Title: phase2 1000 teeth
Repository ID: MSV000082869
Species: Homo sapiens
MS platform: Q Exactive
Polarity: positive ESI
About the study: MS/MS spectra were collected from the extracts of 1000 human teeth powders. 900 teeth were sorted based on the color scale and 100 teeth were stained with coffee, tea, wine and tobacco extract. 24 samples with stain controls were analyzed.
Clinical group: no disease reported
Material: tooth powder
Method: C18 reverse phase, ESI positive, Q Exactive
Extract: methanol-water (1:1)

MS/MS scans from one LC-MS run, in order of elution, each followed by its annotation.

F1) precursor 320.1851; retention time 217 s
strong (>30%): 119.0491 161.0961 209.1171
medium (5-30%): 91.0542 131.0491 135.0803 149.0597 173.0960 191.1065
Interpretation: Ion formula C18H26NO4+; adduct and structure open. Estimated probability 1.00.

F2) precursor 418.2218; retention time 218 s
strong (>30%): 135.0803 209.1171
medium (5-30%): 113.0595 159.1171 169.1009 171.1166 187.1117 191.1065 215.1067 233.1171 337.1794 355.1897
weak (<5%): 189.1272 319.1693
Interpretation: C23H32NO6+; most likely C23H28O6 as [M+NH4]+. No structure assigned. Class: Benzene and substituted derivatives. Estimated probability 0.96.

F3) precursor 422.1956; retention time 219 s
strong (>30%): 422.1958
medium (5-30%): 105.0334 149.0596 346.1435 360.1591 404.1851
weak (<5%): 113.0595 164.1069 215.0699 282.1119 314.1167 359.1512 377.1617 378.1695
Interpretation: C25H28NO5+; most likely C25H27NO5 as [M+H]+. No structure assigned. Class: Benzene and substituted derivatives. Estimated probability 0.97.

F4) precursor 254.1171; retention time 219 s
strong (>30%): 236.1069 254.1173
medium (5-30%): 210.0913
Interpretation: C16H16NO2+; most likely C16H15NO2 as [M+H]+. No structure assigned. Estimated probability 0.91.

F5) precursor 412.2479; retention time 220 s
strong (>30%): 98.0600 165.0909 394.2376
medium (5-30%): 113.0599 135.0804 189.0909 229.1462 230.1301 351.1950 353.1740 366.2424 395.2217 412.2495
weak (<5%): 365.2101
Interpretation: Ion formula C25H34NO4+; adduct and structure open. Estimated probability 0.99.

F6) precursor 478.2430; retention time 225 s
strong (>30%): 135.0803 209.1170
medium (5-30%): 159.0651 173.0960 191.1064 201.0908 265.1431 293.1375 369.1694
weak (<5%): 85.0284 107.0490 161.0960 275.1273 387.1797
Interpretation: C25H36NO8+; most likely C25H32O8 as [M+NH4]+. No structure assigned. Class: Benzene and substituted derivatives. Estimated probability 1.00.

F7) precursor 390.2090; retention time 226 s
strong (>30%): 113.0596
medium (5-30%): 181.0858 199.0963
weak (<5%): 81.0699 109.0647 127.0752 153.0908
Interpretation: C18H32NO8+; most likely C18H28O8 as [M+NH4]+. No structure assigned. Estimated probability 0.99.
Structure candidates for C18H28O8 [M+NH4]+, most likely first: 0.08 C=C(C)C(=O)OCCOCCOCCOC(=O)C1CCCCC1C(=O)O (in silico) | 0.08 C=C(C)C(=O)OCCOCCOCCOC(=O)C1CCC(C(=O)O)CC1 (in silico) | 0.84 other

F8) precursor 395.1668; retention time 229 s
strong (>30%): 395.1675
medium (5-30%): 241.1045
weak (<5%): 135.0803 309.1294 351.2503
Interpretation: C18H28NaO8+; most likely C18H28O8 as [M+Na]+. No structure assigned. Estimated probability 0.97.
Structure candidates for C18H28O8 [M+Na]+, most likely first: 0.12 C=C(C)C(=O)OCCOCCOCCOC(=O)C1CCCCC1C(=O)O (in silico) | 0.03 C=C(C)C(=O)OC(O)(OC(=O)C(=C)C)C(C)(C)C1OCC(C)(CO)CO1 | 0.85 other

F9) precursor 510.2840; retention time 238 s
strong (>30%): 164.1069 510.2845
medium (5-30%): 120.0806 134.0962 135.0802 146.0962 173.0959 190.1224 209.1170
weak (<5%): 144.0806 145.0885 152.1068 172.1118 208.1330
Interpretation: C30H40NO6+; most likely C30H39NO6 as [M+H]+. No structure assigned. Class: Benzene and substituted derivatives. Estimated probability 1.00.

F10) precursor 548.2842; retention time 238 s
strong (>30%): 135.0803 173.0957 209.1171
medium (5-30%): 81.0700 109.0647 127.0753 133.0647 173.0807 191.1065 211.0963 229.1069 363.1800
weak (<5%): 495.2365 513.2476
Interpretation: C29H42NO9+; most likely C29H38O9 as [M+NH4]+. No structure assigned. Class: Benzene and substituted derivatives. Estimated probability 1.00.

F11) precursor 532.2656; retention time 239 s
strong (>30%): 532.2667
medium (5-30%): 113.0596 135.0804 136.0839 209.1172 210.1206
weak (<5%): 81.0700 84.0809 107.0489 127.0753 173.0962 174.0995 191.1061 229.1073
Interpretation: C30H39NNaO6+; most likely C30H39NO6 as [M+Na]+. No structure assigned. Class: Benzene and substituted derivatives. Another ion of the same compound would help confirm this. Estimated probability 0.92.

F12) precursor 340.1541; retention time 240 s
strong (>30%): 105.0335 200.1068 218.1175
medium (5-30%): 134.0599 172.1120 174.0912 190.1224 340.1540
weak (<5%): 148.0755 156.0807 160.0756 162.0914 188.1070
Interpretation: Ion formula C20H22NO4+; adduct and structure open. Estimated probability 1.00.

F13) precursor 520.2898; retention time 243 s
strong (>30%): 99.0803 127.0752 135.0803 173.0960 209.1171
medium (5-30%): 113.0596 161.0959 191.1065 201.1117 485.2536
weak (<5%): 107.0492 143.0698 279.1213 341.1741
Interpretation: C28H42NO8+; most likely C28H38O8 as [M+NH4]+. No structure assigned. Class: Benzene and substituted derivatives. Estimated probability 0.99.

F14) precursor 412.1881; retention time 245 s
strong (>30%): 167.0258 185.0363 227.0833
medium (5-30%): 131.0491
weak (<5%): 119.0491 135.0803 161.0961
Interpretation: C21H31ClNO5+; most likely C21H27ClO5 as [M+NH4]+. No structure assigned. Estimated probability 0.98.
Structure candidates for C21H27ClO5 [M+NH4]+, most likely first: 0.21 CC(C)(c1ccc(OCC(O)CO)cc1)c1ccc(OCC(O)CCl)cc1 | 0.79 other

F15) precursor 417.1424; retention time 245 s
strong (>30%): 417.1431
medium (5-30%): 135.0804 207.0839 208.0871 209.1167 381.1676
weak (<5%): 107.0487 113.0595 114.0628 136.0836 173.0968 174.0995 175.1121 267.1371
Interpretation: C21H27ClO5, seen as [M+Na]+; assigned to CC(C)(c1ccc(OCC(O)CO)cc1)c1ccc(OCC(O)CCl)cc1. Class: Benzene and substituted derivatives. Estimated probability 0.95.
Structure candidates for C21H27ClO5 [M+Na]+, most likely first: 0.95 CC(C)(c1ccc(OCC(O)CO)cc1)c1ccc(OCC(O)CCl)cc1 | 0.05 other

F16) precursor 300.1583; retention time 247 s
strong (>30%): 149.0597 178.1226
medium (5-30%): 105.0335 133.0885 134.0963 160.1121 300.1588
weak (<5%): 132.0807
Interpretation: C18H22NO3+; most likely C18H21NO3 as [M+H]+. No structure assigned. Class: Benzene and substituted derivatives. Estimated probability 0.80.
Structure candidates for C18H21NO3 [M+H]+, most likely first: 0.12 Cc1cccc(N(CCO)CCOC(=O)c2ccccc2)c1 (in silico) | 0.03 Cc1ccc(N(CCO)CCOC(=O)c2ccccc2)cc1 (in silico) | 0.85 other

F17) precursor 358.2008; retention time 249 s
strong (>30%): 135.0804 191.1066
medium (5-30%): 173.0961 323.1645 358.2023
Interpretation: Ion formula C21H28NO4+; adduct and structure open. Class: Benzene and substituted derivatives. Estimated probability 1.00.

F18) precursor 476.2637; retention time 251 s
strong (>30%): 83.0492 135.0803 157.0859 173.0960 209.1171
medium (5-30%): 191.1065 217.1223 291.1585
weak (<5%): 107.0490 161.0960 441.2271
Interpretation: C26H38NO7+; most likely C26H34O7 as [M+NH4]+. No structure assigned. Class: Benzene and substituted derivatives. Estimated probability 0.99.

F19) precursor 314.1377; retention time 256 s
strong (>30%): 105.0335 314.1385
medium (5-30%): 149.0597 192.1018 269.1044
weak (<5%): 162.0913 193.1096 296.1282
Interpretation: Ion formula probably C18H20NO4+. Estimated probability 0.58.

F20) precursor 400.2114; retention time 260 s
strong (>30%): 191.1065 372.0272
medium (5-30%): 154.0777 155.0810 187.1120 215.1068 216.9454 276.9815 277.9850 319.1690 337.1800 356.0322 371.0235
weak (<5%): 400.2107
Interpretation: Not annotated.

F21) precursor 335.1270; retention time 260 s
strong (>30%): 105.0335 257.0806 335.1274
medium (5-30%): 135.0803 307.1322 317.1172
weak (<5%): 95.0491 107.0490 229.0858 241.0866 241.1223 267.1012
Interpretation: Ion formula C21H19O4+; adduct and structure open. Estimated probability 0.98.

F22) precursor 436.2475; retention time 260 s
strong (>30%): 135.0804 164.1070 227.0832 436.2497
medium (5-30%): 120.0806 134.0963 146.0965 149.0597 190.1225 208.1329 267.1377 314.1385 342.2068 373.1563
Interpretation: C27H34NO4+; most likely C27H33NO4 as [M+H]+. No structure assigned. Class: Benzene and substituted derivatives. Estimated probability 0.99.

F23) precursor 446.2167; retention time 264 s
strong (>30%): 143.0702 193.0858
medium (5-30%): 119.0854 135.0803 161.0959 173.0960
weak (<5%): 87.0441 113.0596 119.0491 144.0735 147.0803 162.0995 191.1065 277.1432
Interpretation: C24H32NO7+; most likely C24H28O7 as [M+NH4]+. No structure assigned. Class: Benzene and substituted derivatives. Estimated probability 0.95.
Structure candidates for C24H28O7 [M+NH4]+, most likely first: 0.14 C=C(C)C(=O)OCC(O)COc1ccc(C(C)(C)c2ccc(OCC(=O)O)cc2)cc1 (in silico) | 0.86 other

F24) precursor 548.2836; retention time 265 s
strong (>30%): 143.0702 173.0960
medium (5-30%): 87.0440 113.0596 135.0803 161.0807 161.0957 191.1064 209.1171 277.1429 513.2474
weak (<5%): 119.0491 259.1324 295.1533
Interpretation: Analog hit: {(Propane-2,2-diyl)bis[(4,1-phenylene)oxy]-2-hydroxypropane-3,1-diyl} bis(2-methylprop-2-enoate) | C=C(C)C(=O)OCC(O)COc1ccc(C(C)(C)c2ccc(OCC(O)COC(=O)C(=C)C)cc2)cc1 | [M+NH4]+ | delta +18.0106 | +H2O. That gives C29H42NO9+. The scaffold is a hypothesis.

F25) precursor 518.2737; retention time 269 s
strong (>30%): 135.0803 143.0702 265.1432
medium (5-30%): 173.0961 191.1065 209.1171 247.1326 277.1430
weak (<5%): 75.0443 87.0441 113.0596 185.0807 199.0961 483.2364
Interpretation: Level 3: related to the [M+NH4]+ ion of {(Propane-2,2-diyl)bis[(4,1-phenylene)oxy]-2-hydroxypropane-3,1-diyl} bis(2-methylprop-2-enoate), C=C(C)C(=O)OCC(O)COc1ccc(C(C)(C)c2ccc(OCC(O)COC(=O)C(=C)C)cc2)cc1, with -C (-12.0000 Da). Formula C28H36O8, [M+NH4]+. Treat the relationship as a lead only.

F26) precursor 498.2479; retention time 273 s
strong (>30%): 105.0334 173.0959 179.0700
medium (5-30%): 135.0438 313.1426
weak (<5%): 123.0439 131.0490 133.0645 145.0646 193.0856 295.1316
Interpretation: C28H36NO7+; most likely C28H32O7 as [M+NH4]+. No structure assigned. Class: Benzene and substituted derivatives. Estimated probability 0.95.
Structure candidates for C28H32O7 [M+NH4]+, most likely first: 0.22 CC(C)(c1ccc(OCC(O)CO)cc1)c1ccc(OCC(O)COC(=O)c2ccccc2)cc1 (in silico) | 0.78 other

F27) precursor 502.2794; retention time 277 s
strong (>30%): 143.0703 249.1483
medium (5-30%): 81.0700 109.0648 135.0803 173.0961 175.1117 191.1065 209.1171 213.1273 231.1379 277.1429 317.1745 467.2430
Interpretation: C28H40NO7+; most likely C28H36O7 as [M+NH4]+. No structure assigned. Class: Benzene and substituted derivatives. Estimated probability 0.99.

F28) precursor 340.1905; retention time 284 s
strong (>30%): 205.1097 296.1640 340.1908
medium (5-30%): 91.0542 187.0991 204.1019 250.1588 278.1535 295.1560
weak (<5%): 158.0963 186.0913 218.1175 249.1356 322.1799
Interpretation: Ion formula C21H26NO3+; adduct and structure open. Estimated probability 0.98.

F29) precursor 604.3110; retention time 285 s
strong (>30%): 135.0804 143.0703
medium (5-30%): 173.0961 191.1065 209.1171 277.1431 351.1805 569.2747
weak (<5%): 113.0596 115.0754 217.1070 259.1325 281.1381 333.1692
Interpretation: C32H46NO10+; most likely C32H42O10 as [M+NH4]+. No structure assigned. Estimated probability 0.97.
Structure candidates for C32H42O10 [M+NH4]+, most likely first: 0.16 C=C(C)C(=O)OCC(O)COCC(O)COc1ccc(C(C)(C)c2ccc(OCC(O)COC(=O)C(=C)C)cc2)cc1 (in silico) | 0.84 other

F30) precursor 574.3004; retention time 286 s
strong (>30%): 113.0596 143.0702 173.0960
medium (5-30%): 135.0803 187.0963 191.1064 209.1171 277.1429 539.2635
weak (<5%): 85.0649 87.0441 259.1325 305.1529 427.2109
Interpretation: C31H44NO9+; most likely C31H40O9 as [M+NH4]+. No structure assigned. Class: Benzene and substituted derivatives. Estimated probability 1.00.
Structure candidates for C31H40O9 [M+NH4]+, most likely first: 0.08 C=C(C)C(=O)OCC(O)COc1ccc(C(C)(C)c2ccc(OCC(O)COC(=O)CCCC(C)=O)cc2)cc1 (in silico) | 0.06 C=C(C)C(=O)OCC(O)COc1ccc(C(C)(C)c2ccc(OCC(O)COC(=O)CCCCC=O)cc2)cc1 | 0.86 other

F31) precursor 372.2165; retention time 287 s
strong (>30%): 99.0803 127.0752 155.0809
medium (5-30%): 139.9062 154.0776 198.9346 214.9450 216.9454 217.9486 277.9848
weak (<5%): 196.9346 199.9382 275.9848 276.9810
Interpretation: C22H30NO4+; most likely C22H26O4 as [M+NH4]+. No structure assigned. Estimated probability 0.97.

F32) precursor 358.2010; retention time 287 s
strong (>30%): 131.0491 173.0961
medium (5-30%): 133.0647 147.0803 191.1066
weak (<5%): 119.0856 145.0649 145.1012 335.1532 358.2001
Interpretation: Ion formula C21H28NO4+; adduct and structure open. Class: Benzene and substituted derivatives. Estimated probability 1.00.

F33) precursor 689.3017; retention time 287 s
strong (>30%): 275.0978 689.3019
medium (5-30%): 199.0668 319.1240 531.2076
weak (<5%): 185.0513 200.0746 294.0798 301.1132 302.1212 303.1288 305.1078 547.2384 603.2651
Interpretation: Not annotated.
